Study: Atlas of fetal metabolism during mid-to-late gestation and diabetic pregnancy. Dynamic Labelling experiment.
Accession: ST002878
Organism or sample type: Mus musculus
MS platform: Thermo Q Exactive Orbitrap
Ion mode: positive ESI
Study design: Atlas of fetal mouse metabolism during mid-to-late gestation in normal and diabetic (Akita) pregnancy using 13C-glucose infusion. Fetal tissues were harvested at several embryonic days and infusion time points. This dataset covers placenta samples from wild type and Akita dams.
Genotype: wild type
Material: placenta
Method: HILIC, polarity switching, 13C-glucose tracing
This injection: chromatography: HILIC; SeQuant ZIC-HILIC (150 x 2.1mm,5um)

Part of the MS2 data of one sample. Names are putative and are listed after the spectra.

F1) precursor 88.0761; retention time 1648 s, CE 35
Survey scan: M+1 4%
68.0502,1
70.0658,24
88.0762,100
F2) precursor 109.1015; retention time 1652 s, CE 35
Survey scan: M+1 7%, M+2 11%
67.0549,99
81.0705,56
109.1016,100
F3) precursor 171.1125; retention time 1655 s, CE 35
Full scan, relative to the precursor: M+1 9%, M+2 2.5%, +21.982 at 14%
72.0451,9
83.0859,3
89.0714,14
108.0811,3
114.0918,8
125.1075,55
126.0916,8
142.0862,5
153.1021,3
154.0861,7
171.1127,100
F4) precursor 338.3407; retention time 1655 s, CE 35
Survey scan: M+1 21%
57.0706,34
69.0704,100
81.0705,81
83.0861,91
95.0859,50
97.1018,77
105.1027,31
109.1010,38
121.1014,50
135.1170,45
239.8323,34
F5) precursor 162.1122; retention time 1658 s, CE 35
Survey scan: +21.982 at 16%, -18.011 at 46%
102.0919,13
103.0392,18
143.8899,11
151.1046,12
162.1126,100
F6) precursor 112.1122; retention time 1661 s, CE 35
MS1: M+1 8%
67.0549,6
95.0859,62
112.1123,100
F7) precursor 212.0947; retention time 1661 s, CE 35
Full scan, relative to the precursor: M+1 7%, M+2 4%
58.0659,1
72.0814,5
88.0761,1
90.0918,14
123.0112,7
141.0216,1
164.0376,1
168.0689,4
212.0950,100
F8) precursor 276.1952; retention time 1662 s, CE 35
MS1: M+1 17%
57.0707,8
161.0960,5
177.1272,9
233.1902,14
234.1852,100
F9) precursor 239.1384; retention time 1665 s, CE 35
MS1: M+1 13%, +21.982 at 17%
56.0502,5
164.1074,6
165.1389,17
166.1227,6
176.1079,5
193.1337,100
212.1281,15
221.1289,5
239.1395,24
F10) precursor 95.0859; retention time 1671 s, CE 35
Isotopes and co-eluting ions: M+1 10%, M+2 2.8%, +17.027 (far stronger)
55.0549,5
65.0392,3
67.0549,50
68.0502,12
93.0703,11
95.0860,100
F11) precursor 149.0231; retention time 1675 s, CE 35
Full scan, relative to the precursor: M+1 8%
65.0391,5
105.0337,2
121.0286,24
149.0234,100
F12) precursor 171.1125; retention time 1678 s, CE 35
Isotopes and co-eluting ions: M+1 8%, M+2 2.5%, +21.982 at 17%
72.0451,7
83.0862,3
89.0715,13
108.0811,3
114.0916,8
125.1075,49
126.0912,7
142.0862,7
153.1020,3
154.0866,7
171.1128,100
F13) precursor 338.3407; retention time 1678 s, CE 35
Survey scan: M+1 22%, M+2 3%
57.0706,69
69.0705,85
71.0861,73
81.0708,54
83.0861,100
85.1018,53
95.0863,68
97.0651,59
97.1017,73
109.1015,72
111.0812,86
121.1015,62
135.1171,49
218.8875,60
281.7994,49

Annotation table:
F1 (88.0761): C4H10NO+; most likely C4H9NO as [M+H]+. No structure assigned.
Fragment ions: 70.0658 = C4H8N+ (H2O lost) | 88.0762 = C4H10NO+ (precursor)
Candidates, with the chance of each: 2-(1-Aziridinyl)ethanol, OCCN1CC1 as [M+H]+: 9% | Morpholine, C1COCCN1 as [M+H]+: 6% | Diethanolamine, OCCNCCO as [M+H-H2O]+: 5% | pyrrolidin-3-ol, OC1CCNC1 as [M+H]+: 4% | none of these: 76%
F2 (109.1015): Ion formula C8H13+; adduct and structure open. May be an in-source fragment.
Fragment ions: 67.0549 = C5H7+ (C3H6 lost) | 81.0705 = C6H9+ (C2H4 lost) | 109.1016 = C8H13+ (precursor)
F3 (171.1125): Ion formula C8H15N2O2+; adduct and structure open.
Fragment ions: 72.0451 = C3H6NO+ (C5H9NO lost) | 83.0859 = C6H11+ (C2H4N2O2 lost) | 89.0714 = C3H9N2O+ (C5H6O lost) | 108.0811 = C7H10N+ (CH5NO2 lost) | 114.0918 = C6H12NO+ (C2H3NO lost) | 125.1075 = C7H13N2+ (CH2O2 lost) | 126.0916 = C7H12NO+ (CH3NO lost) | 142.0862 = C7H12NO2+ (CH3N lost) | 153.1021 = C8H13N2O+ (H2O lost) | 154.0861 = C8H12NO2+ (NH3 lost) | 171.1127 = C8H15N2O2+ (precursor)
F4 (338.3407): Ion formula C22H44NO+; adduct and structure open.
Fragment ions: 57.0706 = C4H9+ | 69.0704 = C5H9+ | 81.0705 = C6H9+ | 83.0861 = C6H11+ | 95.0859 = C7H11+ | 97.1018 = C7H13+ | 109.1010 = C8H13+ | 121.1014 = C9H13+ | 135.1170 = C10H15+
F5 (162.1122): Ion formula C7H16NO3+; adduct and structure open.
Fragment ions: 102.0919 = C5H12NO+ (C2H4O2 lost) | 103.0392 = C4H7O3+ (C3H9N lost) | 162.1126 = C7H16NO3+ (precursor)
F6 (112.1122): Ion formula C7H14N+; adduct and structure open. Confidence 1.00.
Fragment ions: 67.0549 = C5H7+ (C2H7N lost) | 95.0859 = C7H11+ (NH3 lost) | 112.1123 = C7H14N+ (precursor)
F7 (212.0947): Ion formula C7H18NO4S+; adduct and structure open.
Fragment ions: 58.0659 = C3H8N+ | 72.0814 = C4H10N+ | 88.0761 = C4H10NO+ | 90.0918 = C4H12NO+ | 123.0112 = C3H7O3S+ (C4H11NO lost) | 141.0216 = C3H9O4S+ (C4H9N lost) | 164.0376 = C5H10NO3S+ (C2H8O lost) | 168.0689 = C5H14NO3S+ (C2H4O lost) | 212.0950 = C7H18NO4S+ (precursor)
F8 (276.1952): Ion formula C17H26NO2+; adduct and structure open.
Fragment ions: 57.0707 = C4H9+ | 161.0960 = C11H13O+ | 177.1272 = C12H17O+ (C5H9NO lost) | 233.1902 = C16H25O+ (HNCO lost) | 234.1852 = C15H24NO+ (C2H2O lost)
Candidates for C17H25NO2 [M+H]+, with the chance of each: CC(C)(C)c1cc(C2CC(=O)N2)cc(C(C)(C)C)c1O (in silico): 10% | 3-(3,5-ditert-butyl-2-hydroxyphenyl)prop-2-enamide, CC(C)(C)c1cc(C=CC(N)=O)c(O)c(C(C)(C)C)c1: 3% | none of these: 87%
F9 (239.1384): Ion formula C12H19N2O3+; adduct and structure open. Likely class: Carboxylic acids and derivatives. Confidence 0.98.
Fragment ions: 56.0502 = C3H6N+ | 164.1074 = C10H14NO+ (C2H5NO2 lost) | 165.1389 = C10H17N2+ (C2H2O3 lost) | 166.1227 = C10H16NO+ (C2H3NO2 lost) | 176.1079 = C11H14NO+ (CH5NO2 lost) | 193.1337 = C11H17N2O+ (CH2O2 lost) | 212.1281 = C11H18NO3+ (HCN lost) | 221.1289 = C12H17N2O2+ (H2O lost) | 239.1395 = C12H19N2O3+ (precursor)
Candidates for C12H18N2O3 [M+H]+, with the chance of each: O=C(O)C1C2CNCC(C2)C2CCCC(=O)N21: 4% | 2-amino-6-(2-formyl-5-methylpyrrol-1-yl)hexanoic acid, Cc1ccc(C=O)n1CCCCC(N)C(=O)O (in silico): 4% | O=C(O)C1CC2(CN1)CC1(CCCC1)NC2=O: 3% | none of these: 89%
F10 (95.0859): Ion formula C7H11+; adduct and structure open.
Fragment ions: 55.0549 = C4H7+ (C3H4 lost) | 65.0392 = C5H5+ (C2H6 lost) | 67.0549 = C5H7+ (C2H4 lost) | 95.0860 = C7H11+ (precursor)
F11 (149.0231): Ion formula C8H5O3+; adduct and structure open. Confidence 0.98.
Fragment ions: 65.0391 = C5H5+ (C3O3 lost) | 105.0337 = C7H5O+ (CO2 lost) | 121.0286 = C7H5O2+ (CO lost) | 149.0234 = C8H5O3+ (precursor)
F12 (171.1125): Ion formula C8H15N2O2+; adduct and structure open. Confidence 0.99.
Fragment ions: 72.0451 = C3H6NO+ (C5H9NO lost) | 83.0862 = C6H11+ (C2H4N2O2 lost) | 89.0715 = C3H9N2O+ (C5H6O lost) | 108.0811 = C7H10N+ (CH5NO2 lost) | 114.0916 = C6H12NO+ (C2H3NO lost) | 125.1075 = C7H13N2+ (CH2O2 lost) | 126.0912 = C7H12NO+ (CH3NO lost) | 142.0862 = C7H12NO2+ (CH3N lost) | 153.1020 = C8H13N2O+ (H2O lost) | 154.0866 = C8H12NO2+ (NH3 lost) | 171.1128 = C8H15N2O2+ (precursor)
F13 (338.3407): C22H43NO, [M+H]+: FA 22:1 amide or an isomer (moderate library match).
Fragment ions: 57.0706 = C4H9+ | 69.0705 = C5H9+ | 71.0861 = C5H11+ | 81.0708 = C6H9+ | 83.0861 = C6H11+ | 85.1018 = C6H13+ | 95.0863 = C7H11+ | 97.0651 = C6H9O+ | 97.1017 = C7H13+ | 109.1015 = C8H13+ | 111.0812 = C7H11O+ | 121.1015 = C9H13+ | 135.1171 = C10H15+
